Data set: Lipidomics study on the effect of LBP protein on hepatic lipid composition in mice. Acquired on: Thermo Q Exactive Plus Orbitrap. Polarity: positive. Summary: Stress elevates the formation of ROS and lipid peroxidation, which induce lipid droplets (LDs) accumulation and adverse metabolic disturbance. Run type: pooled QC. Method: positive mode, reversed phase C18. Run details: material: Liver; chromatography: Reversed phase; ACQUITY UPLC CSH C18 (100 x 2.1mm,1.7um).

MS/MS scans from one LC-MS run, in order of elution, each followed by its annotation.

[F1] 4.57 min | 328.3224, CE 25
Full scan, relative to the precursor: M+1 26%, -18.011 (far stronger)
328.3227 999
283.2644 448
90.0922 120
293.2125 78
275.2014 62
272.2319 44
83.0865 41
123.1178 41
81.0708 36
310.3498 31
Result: Composition C20H42NO2+; not identified further. (p = 0.99).
Possible structures for C20H41NO2 [M+H]+ (probability): 2-(dimethylamino)ethyl hexadecanoate, CCCCCCCCCCCCCCCC(=O)OCCN(C)C, p=25%; 1-(dimethylamino)ethyl hexadecanoate, CCCCCCCCCCCCCCCC(=O)OC(C)N(C)C, p=7%; N-ethyl-N-(2-hydroxyethyl)hexadecanamide, CCCCCCCCCCCCCCCC(=O)N(CC)CCO, p=6%; none of these, p=62%
Assigned peaks: 81.0708 C6H9+; 83.0865 C6H11+; 90.0922 C4H12NO+; 123.1178 C9H15+; 283.2644 C18H35O2+ loss of C2H7N; 328.3227 precursor

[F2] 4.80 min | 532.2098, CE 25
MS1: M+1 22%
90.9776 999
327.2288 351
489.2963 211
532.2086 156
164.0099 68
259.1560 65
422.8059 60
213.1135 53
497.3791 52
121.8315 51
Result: Not annotated.

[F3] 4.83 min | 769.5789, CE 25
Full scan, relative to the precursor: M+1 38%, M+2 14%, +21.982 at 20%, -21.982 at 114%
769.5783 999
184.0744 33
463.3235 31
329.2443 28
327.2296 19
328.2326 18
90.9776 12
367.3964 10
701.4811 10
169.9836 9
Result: No confident match or formula.

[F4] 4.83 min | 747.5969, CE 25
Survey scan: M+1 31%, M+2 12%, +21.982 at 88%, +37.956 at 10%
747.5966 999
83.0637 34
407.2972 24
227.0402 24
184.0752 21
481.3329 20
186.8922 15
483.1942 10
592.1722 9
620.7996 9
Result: Unassigned.

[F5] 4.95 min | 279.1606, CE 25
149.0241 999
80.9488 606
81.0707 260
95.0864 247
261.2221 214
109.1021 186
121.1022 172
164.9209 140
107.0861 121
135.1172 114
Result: Composition C16H23O4+; not identified further. Likely class: Benzene and substituted derivatives. (p = 0.99).
Assigned peaks: 81.0707 C6H9+; 95.0864 C7H11+; 107.0861 C8H11+; 109.1021 C8H13+; 121.1022 C9H13+; 135.1172 C10H15+; 149.0241 C8H5O3+

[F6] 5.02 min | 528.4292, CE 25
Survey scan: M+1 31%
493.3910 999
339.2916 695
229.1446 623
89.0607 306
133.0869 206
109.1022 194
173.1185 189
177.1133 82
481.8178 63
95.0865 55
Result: Composition C30H58NO6+; not identified further. (p = 1.00).
Assigned peaks: 95.0865 C7H11+; 109.1022 C8H13+; 173.1185 C9H17O3+; 229.1446 C12H21O4+; 339.2916 C21H39O3+; 493.3910 C30H53O5+ loss of H2O + NH3

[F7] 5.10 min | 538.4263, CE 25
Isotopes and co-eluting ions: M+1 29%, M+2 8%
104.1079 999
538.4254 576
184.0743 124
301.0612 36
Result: Likely formula C28H60NO6P ([M+H]+, ion C28H61NO6P+). (p = 0.96).
Assigned peaks: 104.1079 C5H14NO+; 184.0743 C5H15NO4P+; 538.4254 precursor

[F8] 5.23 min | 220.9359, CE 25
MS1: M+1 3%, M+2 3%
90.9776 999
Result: No annotation.
